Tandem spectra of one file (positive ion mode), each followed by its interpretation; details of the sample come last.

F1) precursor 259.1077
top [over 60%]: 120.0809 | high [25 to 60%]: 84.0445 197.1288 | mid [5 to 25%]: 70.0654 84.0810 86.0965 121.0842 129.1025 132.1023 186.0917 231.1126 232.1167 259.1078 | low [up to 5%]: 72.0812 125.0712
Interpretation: The ion is C14H15N2O3+. (p = 0.99). It comes off at 80 s.
Possible structures for C14H16N2O4 [M+H-H2O]+ (probability): 3-(5-benzyl-3,6-dioxopiperazin-2-yl)propanoic acid, O=C(O)CCC1NC(=O)C(Cc2ccccc2)NC1=O (0.41) | not listed (0.59)

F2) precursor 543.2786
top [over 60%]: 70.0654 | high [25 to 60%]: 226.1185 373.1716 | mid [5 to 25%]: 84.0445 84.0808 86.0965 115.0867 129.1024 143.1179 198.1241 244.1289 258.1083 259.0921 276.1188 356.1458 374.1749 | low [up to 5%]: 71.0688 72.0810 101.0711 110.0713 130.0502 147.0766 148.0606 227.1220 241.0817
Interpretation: Fragments: 373.1716 C15H25N4O7+, 70.0654 C4H8N+. C23H39N6O9+; most likely C23H38N6O9 as [M+H]+. No structure assigned. (p = 0.99). It comes off at 118 s.
Possible structures for C23H38N6O9 [M+H]+ (probability): CCC(C)C(NC(=O)CN)C(=O)N1CCCC1C(=O)NC(CCC(N)=O)C(=O)NC(CCC(=O)O)C(=O)O (in silico) (0.10) | CC(C)CC(NC(=O)CN)C(=O)N1CCCC1C(=O)NC(CCC(N)=O)C(=O)NC(CCC(=O)O)C(=O)O (in silico) (0.07) | not listed (0.83)

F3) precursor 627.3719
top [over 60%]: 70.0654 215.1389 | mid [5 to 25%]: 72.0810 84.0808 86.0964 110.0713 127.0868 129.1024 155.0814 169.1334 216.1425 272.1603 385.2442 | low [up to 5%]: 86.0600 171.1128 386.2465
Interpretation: Fragment formulas: 215.1389 C10H19N2O3+, 70.0654 C4H8N+. C29H51N6O9+; most likely C29H50N6O9 as [M+H]+. No structure assigned. (p = 0.99). It comes off at 141 s.

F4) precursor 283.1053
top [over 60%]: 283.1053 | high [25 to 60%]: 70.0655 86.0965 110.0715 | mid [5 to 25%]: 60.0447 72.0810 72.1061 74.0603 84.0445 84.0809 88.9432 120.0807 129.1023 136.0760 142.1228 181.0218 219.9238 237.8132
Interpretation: cyclo(tyrosyl-prolyl), O=C1NC(Cc2ccc(O)cc2)C(=O)N2CCCC12 or a close isomer (C14H16N2O3, [M+Na]+). This ion alone may not settle the call. (p = 0.90). It comes off at 95 s.

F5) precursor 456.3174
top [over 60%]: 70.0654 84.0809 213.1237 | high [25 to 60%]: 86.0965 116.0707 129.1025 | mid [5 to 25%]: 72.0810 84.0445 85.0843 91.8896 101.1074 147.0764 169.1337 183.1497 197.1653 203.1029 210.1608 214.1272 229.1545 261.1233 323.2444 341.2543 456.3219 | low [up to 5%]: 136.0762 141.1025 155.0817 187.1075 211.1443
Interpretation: Peaks explained: 213.1237 C10H17N2O3+, 129.1025 C6H13N2O+, 84.0809 C5H10N+, 70.0654 C4H8N+. C22H42N5O5+; most likely C22H41N5O5 as [M+H]+. No structure assigned. (p = 0.99). It comes off at 95 s.

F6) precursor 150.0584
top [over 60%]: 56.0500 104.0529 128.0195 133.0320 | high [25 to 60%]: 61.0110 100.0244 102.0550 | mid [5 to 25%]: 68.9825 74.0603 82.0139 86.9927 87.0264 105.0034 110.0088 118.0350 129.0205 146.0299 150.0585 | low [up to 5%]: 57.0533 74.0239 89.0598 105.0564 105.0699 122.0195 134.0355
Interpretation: Main product ions: 133.0320 C5H9O2S+, 104.0529 C4H10NS+, 102.0550 C4H8NO2+, 87.0264 C4H7S+, 61.0110 C2H5S+, 56.0500 C3H6N+. The ion is C5H12NO2S+. May be an in-source fragment. (p = 1.00). It comes off at 67 s.

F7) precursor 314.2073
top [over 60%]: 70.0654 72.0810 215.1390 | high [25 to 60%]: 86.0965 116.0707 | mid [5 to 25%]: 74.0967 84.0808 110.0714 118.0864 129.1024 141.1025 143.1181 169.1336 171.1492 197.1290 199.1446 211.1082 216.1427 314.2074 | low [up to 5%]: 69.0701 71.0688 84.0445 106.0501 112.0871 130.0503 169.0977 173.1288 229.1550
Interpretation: C15H28N3O4+; most likely C15H27N3O4 as [M+H]+. No structure assigned. (p = 0.93). It comes off at 67 s.

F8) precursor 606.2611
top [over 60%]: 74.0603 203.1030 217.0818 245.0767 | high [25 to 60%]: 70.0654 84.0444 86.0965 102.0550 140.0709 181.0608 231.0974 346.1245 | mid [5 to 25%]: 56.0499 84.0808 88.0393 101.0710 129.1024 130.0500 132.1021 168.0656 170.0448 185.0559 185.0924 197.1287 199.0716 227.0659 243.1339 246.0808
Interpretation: C24H40N5O13+; most likely C24H39N5O13 as [M+H]+. No structure assigned. (p = 0.97). It comes off at 122 s.

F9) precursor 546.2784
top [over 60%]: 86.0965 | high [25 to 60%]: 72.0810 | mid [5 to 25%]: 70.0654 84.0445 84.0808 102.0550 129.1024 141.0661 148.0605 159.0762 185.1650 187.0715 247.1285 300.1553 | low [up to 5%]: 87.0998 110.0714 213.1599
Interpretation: Peaks explained: 86.0965 C5H12N+, 72.0810 C4H10N+. C23H40N5O10+; most likely C23H39N5O10 as [M+H]+. No structure assigned. (p = 0.96). It comes off at 117 s.
Possible structures for C23H39N5O10 [M+H]+ (probability): CCC(C)C(NC(=O)C(CCC(=O)O)NC(=O)CN)C(=O)NC(C(=O)NC(CCC(=O)O)C(=O)O)C(C)C (in silico) (0.13) | not listed (0.87)

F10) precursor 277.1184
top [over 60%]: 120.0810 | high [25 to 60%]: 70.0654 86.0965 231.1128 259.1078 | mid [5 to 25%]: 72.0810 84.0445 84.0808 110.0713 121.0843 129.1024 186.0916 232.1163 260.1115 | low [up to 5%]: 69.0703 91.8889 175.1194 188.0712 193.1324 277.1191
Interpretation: The ion is C14H17N2O4+. (p = 0.99). It comes off at 134 s.
Possible structures for C14H16N2O4 [M+H]+ (probability): 3-(5-benzyl-3,6-dioxopiperazin-2-yl)propanoic acid, O=C(O)CCC1NC(=O)C(Cc2ccccc2)NC1=O (0.14) | not listed (0.86)

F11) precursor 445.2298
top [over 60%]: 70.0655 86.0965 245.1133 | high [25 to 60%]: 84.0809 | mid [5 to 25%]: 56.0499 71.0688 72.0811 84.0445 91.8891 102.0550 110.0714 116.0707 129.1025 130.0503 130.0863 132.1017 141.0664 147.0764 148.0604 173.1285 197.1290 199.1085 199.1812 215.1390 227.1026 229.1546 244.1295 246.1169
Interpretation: Peaks explained: 245.1133 C10H17N2O5+, 70.0655 C4H8N+. C19H33N4O8+; most likely C19H32N4O8 as [M+H]+. No structure assigned. (p = 0.98). It comes off at 89 s.

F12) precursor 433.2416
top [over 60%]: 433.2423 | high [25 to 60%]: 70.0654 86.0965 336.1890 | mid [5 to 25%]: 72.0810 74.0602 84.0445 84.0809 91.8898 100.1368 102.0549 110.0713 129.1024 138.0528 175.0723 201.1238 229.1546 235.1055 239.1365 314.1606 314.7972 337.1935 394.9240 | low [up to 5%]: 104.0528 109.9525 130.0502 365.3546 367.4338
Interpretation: C20H34N4NaO5+; most likely C20H34N4O5 as [M+Na]+. No structure assigned. Class: Polypeptides. (p = 0.90). It comes off at 88 s.
Possible structures for C20H34N4O5 [M+Na]+ (probability): CC(C)C(N)C(=O)NC(C(=O)N1CCCC1C(=O)N1CCCC1C(=O)O)C(C)C (0.34) | not listed (0.66)

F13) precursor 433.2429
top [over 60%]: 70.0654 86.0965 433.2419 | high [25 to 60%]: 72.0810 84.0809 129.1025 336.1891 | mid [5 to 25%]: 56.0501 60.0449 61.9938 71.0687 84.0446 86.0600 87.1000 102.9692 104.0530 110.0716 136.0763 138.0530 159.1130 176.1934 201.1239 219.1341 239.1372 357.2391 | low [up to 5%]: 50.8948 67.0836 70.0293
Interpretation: C20H34N4NaO5+; most likely C20H34N4O5 as [M+Na]+. No structure assigned. (p = 0.90). It comes off at 112 s.
Possible structures for C20H34N4O5 [M+Na]+ (probability): CC(C)C(N)C(=O)NC(C(=O)N1CCCC1C(=O)N1CCCC1C(=O)O)C(C)C (0.34) | not listed (0.66)

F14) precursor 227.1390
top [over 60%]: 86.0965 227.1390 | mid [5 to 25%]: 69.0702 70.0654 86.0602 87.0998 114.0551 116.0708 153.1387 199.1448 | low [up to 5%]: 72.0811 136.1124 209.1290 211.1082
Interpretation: Fragments: 116.0708 C5H10NO2+, 114.0551 C5H8NO2+, 86.0965 C5H12N+, 72.0811 C4H10N+, 70.0654 C4H8N+, 69.0702 C5H9+. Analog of Leu-Glu (CC(C)CC(N)C(=O)NC(CCC(=O)O)C(=O)O); mass difference -34.0055, -H2O2. Formula C11H18N2O3, [M+H]+. Treat the relationship as a lead only. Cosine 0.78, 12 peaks. It comes off at 111 s.

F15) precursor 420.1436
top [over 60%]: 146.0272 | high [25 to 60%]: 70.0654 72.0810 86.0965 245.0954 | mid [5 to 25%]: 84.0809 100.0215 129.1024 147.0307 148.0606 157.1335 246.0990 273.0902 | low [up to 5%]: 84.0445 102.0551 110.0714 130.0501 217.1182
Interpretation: C16H26N3O8S+; most likely C16H25N3O8S as [M+H]+. No structure assigned. Class: Carboxylic acids and derivatives. (p = 0.92). It comes off at 126 s.

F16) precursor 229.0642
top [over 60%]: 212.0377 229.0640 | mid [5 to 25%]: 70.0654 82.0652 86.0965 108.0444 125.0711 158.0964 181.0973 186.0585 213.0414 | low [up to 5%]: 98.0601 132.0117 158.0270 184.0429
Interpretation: The ion is C9H13N2O3S+. (p = 0.99). It comes off at 127 s.

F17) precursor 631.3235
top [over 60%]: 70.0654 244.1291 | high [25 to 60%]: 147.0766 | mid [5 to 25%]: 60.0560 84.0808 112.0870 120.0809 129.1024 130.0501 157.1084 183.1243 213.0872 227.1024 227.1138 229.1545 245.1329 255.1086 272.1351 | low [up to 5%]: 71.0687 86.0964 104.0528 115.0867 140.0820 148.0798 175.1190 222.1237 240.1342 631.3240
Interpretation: Assigned ions: 244.1291 C10H18N3O4+, 229.1545 C11H21N2O3+, 183.1243 C8H15N4O+, 147.0766 C5H11N2O3+, 129.1024 C6H13N2O+, 70.0654 C4H8N+. The ion is C26H47N8O8S+. (p = 0.97). It comes off at 138 s.

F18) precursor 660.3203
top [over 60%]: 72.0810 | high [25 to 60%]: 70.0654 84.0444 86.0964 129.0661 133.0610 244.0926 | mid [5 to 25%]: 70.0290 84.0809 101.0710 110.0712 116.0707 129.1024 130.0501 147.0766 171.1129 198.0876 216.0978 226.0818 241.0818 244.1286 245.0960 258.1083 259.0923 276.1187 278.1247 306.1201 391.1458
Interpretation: C27H46N7O12+; most likely C27H45N7O12 as [M+H]+. No structure assigned. (p = 0.95). It comes off at 120 s.

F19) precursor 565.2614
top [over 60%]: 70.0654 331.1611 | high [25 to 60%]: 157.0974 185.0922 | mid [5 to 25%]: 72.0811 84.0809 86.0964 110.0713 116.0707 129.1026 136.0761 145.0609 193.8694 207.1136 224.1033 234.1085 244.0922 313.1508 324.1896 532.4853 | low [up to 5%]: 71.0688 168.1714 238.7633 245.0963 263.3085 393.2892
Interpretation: C25H37N6O9+; most likely C25H36N6O9 as [M+H]+. No structure assigned. (p = 0.97). It comes off at 69 s.
Possible structures for C25H36N6O9 [M+H]+ (probability): CC(N)C(=O)NC(Cc1ccc(O)cc1)C(=O)N1CCCC1C(=O)NC(CO)C(=O)NCC(=O)NC(C)C(=O)O (in silico) (0.17) | not listed (0.83)

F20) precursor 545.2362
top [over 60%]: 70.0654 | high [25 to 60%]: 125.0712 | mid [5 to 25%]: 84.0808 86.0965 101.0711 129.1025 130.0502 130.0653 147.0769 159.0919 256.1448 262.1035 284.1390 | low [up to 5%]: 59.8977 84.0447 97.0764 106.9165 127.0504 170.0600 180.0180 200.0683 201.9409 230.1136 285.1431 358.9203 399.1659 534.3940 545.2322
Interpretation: C25H33N6O8+; most likely C25H32N6O8 as [M+H]+. No structure assigned. (p = 0.98). It comes off at 101 s.
Possible structures for C25H32N6O8 [M+H]+ (probability): NC(=O)CCC(NC(=O)C(CC(=O)O)NC(=O)C(Cc1c[nH]c2ccccc12)NC(=O)C1CCCN1)C(=O)O (in silico) (0.22) | not listed (0.78)

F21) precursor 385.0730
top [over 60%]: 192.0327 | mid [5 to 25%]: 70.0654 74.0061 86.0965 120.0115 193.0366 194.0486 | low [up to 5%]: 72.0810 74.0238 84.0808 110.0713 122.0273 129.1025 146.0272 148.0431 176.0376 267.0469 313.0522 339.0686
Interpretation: Main product ions: 194.0486 C6H12NO4S+, 192.0327 C6H10NO4S+, 120.0115 C3H6NO2S+, 86.0965 C5H12N+, 74.0061 C2H4NS+, 70.0654 C4H8N+. C12H21N2O8S2+; most likely C12H20N2O8S2 as [M+H]+. No structure assigned. (p = 0.92). It comes off at 62 s.
Possible structures for C12H20N2O8S2 [M+H]+ (probability): CC(O)C(=O)NC(CSSCC(NC(=O)C(C)O)C(=O)O)C(=O)O (in silico) (0.15) | not listed (0.85)

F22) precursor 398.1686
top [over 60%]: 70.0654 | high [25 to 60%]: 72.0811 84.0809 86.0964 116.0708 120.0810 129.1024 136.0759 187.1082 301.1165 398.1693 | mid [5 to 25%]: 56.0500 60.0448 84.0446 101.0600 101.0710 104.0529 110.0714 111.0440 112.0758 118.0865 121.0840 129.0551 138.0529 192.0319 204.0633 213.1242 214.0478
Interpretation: C19H25N3NaO5+; most likely C19H25N3O5 as [M+Na]+. No structure assigned. This ion alone may not settle the call. (p = 0.92). It comes off at 77 s.

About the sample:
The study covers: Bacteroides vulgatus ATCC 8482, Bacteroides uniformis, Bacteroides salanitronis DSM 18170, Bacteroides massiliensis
Instrument: Q Exactive
Preparation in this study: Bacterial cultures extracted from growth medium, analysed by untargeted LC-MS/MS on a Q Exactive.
Material: bacterial culture
Treatment: bile acids added
Strain: G010509575 | Faecalibacterium Prausnitzii ATCC 27768
Time: 72 h
Project: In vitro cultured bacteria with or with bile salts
